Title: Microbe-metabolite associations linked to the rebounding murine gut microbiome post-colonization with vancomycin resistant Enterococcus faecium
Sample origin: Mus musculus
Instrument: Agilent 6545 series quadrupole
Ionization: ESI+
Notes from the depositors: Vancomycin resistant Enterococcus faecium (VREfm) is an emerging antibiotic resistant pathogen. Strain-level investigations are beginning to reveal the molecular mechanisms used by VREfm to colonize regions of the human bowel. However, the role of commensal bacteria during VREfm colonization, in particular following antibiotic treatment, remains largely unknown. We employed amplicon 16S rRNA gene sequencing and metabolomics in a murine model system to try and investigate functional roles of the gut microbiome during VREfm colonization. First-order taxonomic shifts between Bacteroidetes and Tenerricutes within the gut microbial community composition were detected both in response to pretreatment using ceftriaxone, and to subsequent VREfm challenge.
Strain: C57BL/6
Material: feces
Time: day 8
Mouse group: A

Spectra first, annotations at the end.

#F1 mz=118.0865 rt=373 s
**>60%** 59.0729	58.0649 [C3H8N+ (C2H4O2 lost)]
**25-60%** 118.0862 [precursor]
**<5%** 74.0591	46.0289
#F2 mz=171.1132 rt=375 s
**>60%** 57.0576	42.0332 [C2H4N+]
**25-60%** 68.0486 [C4H6N+]	58.0650 [C3H8N+]	125.1070 [C7H13N2+ (CH2O2 lost)]	80.0490 [C5H6N+ (C3H9NO2 lost)]	110.0858
**5-25%** 41.0375 [C3H5+]	108.0815 [C7H10N+ (CH5NO2 lost)]	84.0800 [C5H10N+ (C3H5NO2 lost)]	55.0538 [C4H7+]	56.0491 [C3H6N+]	44.0510	93.0552	97.0736	77.0400	109.0750 [C6H9N2+ (C2H6O2 lost)]	81.0679	111.0918	54.0319	72.0444 [C3H6NO+ (C5H9NO lost)]	82.0637	70.0655 [C4H8N+]	97.0530	85.0751 [C4H9N2+ (C4H6O2 lost)]	154.0661
**<5%** 56.0629	94.0661
#F3 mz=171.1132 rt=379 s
**>60%** 57.0573
**25-60%** 42.0333 [C2H4N+]
**5-25%** 125.1050	58.0641 [C3H8N+]	41.0386 [C3H5+]	68.0493 [C4H6N+]	44.0492 [C2H6N+]	79.0552	108.0820	80.0503 [C5H6N+ (C3H9NO2 lost)]	72.0454	54.0333 [C3H4N+]	58.0541	94.0657 [C6H8N+ (C2H7NO2 lost)]	43.0529	70.0644 [C4H8N+]	56.0475	110.0837	55.0542 [C4H7+]	84.0811 [C5H10N+ (C3H5NO2 lost)]	83.0599 [C4H7N2+ (C4H8O2 lost)]	93.0556	109.0756 [C6H9N2+ (C2H6O2 lost)]
**<5%** 127.0572	43.0169	71.0740	81.0704	103.0409
#F4 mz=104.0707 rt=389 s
**>60%** 44.0493 [C2H6N+ (C2H4O2 lost)]
**5-25%** 43.0409	51.0101	78.0398	41.0376 [C3H5+ (CH5NO2 lost)]	43.0179 [C2H3O+ (C2H7NO lost)]	50.0150	58.0634
**<5%** 51.0221 [C4H3+ (2 H2O + NH3 lost)]
#F5 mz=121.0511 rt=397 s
**>60%** 67.0290 [C3H3N2+ (C2H2N2 lost)]
**25-60%** 40.0179 [C2H2N+ (C3H3N3 lost)]	94.0399 [C4H4N3+ (HCN lost)]
**5-25%** 52.0181 [C3H2N+ (C2H3N3 lost)]	43.0286
**<5%** 77.0133	121.0513 [precursor]	42.0334	53.0131
#F6 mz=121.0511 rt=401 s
**>60%** 67.0291 [C3H3N2+ (C2H2N2 lost)]
**25-60%** 40.0178 [C2H2N+ (C3H3N3 lost)]	94.0399 [C4H4N3+ (HCN lost)]
**5-25%** 52.0180 [C3H2N+ (C2H3N3 lost)]	121.0510 [precursor]
**<5%** 77.0134	43.0289
#F7 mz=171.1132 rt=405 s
**>60%** 57.0569
**25-60%** 58.0653 [C3H8N+]	68.0478	84.0806 [C5H10N+ (C3H5NO2 lost)]	93.0557	125.1067 [C7H13N2+ (CH2O2 lost)]	42.0343 [C2H4N+]
**5-25%** 80.0498 [C5H6N+ (C3H9NO2 lost)]	103.0525	109.0741	111.0928	95.0602 [C5H7N2+ (C3H8O2 lost)]	55.0540 [C4H7+]	41.0386 [C3H5+]	72.0435 [C3H6NO+ (C5H9NO lost)]	59.0485 [C3H7O+]	56.0505	58.0304	41.0247	82.0640 [C5H8N+ (C3H7NO2 lost)]	43.0170 [C2H3O+]	66.0458	43.0540 [C3H7+]	153.0688	44.0118	77.0397	47.0114	83.0623
#F8 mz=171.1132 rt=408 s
**>60%** 125.1074 [C7H13N2+ (CH2O2 lost)]
**5-25%** 171.1125 [precursor]	108.0810 [C7H10N+ (CH5NO2 lost)]	55.0544 [C4H7+]	154.0862 [C8H12NO2+ (NH3 lost)]	84.0803 [C5H10N+ (C3H5NO2 lost)]
**<5%** 110.0838	57.0573	142.0863	126.0915	91.0552	156.0810	58.0640	79.0551	111.0918	125.0845	155.0580	128.0918	57.0439	43.0548	55.0147	125.1674
#F9 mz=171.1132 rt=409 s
**>60%** 57.0572
**25-60%** 41.0377 [C3H5+]	42.0334 [C2H4N+]	58.0656 [C3H8N+]	68.0493 [C4H6N+]	82.0647 [C5H8N+ (C3H7NO2 lost)]
**5-25%** 125.1081	43.0175 [C2H3O+]	67.0403	66.0348	102.0437	54.0345 [C3H4N+]	56.0493 [C3H6N+]	80.0493 [C5H6N+ (C3H9NO2 lost)]	84.0790	95.0567	69.0689 [C5H9+]	81.0674	93.0549	55.0532 [C4H7+]	111.0911 [C6H11N2+ (C2H4O2 lost)]	65.0398
**<5%** 109.0755 [C6H9N2+ (C2H6O2 lost)]	108.0668	77.0351	92.0502 [C6H6N+ (C2H9NO2 lost)]	57.0877	79.0563
#F10 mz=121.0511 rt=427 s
**>60%** 67.0290 [C3H3N2+ (C2H2N2 lost)]
**25-60%** 40.0178 [C2H2N+ (C3H3N3 lost)]	94.0397 [C4H4N3+ (HCN lost)]
**5-25%** 52.0179 [C3H2N+ (C2H3N3 lost)]
**<5%** 121.0505 [precursor]	43.0285	77.0133
#F11 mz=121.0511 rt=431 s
**>60%** 67.0290 [C3H3N2+ (C2H2N2 lost)]
**25-60%** 40.0179 [C2H2N+ (C3H3N3 lost)]	94.0403 [C4H4N3+ (HCN lost)]
**5-25%** 52.0179 [C3H2N+ (C2H3N3 lost)]
**<5%** 121.0509 [precursor]	43.0287	77.0132	66.0215
#F12 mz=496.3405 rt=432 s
**>60%** 184.0735 [C5H15NO4P+]	104.1069 [C5H14NO+]
**25-60%** 86.0963 [C5H12N+]
**5-25%** 124.9999 [C2H6O4P+]	60.0806 [C3H10N+]	166.0627 [C5H13NO3P+]	57.0695 [C4H9+]
**<5%** 313.2741	45.0330	85.1013	71.0855	95.0855	71.0717	43.0538	89.0599	85.0286	57.0335	163.0153

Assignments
F1 (118.0865): Composition C5H12NO2+; not identified further. (p = 1.00)
F2 (171.1132): Composition C8H15N2O2+; not identified further.
F3 (171.1132): C8H15N2O2+; most likely C8H14N2O2 as [M+H]+. No structure assigned.
F4 (104.0707): C4H10NO2+; most likely C4H9NO2 as [M+H]+. No structure assigned. (p = 0.95).
Candidates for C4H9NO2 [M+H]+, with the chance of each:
- 0.29 3-Aminobutanoic acid, CC(N)CC(=O)O
- 0.03 gamma-Aminobutyric acid, NCCCC(=O)O
- 0.68 something else
F5 (121.0511): C5H4N4, seen as [M+H]+. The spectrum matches Purine, c1ncc2nc[nH]c2n1 (MSI level 2).
F6 (121.0511): Purine, C5H4N4, [M+H]+, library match (level 2). SMILES c1ncc2nc[nH]c2n1
F7 (171.1132): Composition C8H15N2O2+; not identified further. (p = 0.99)
F8 (171.1132): C8H15N2O2+; most likely C8H14N2O2 as [M+H]+. No structure assigned.
F9 (171.1132): C8H15N2O2+; most likely C8H14N2O2 as [M+H]+. No structure assigned.
F10 (121.0511): [M+H]+ of Purine (C5H4N4); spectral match. c1ncc2nc[nH]c2n1
F11 (121.0511): Putatively Purine (C5H4N4, [M+H]+): n1c[nH]c2ncncc12
F12 (496.3405): Lipid: LPC 16:0 (C24H50NO7P, [M+H]+). Branching and the place of the chain on the backbone are not determined.
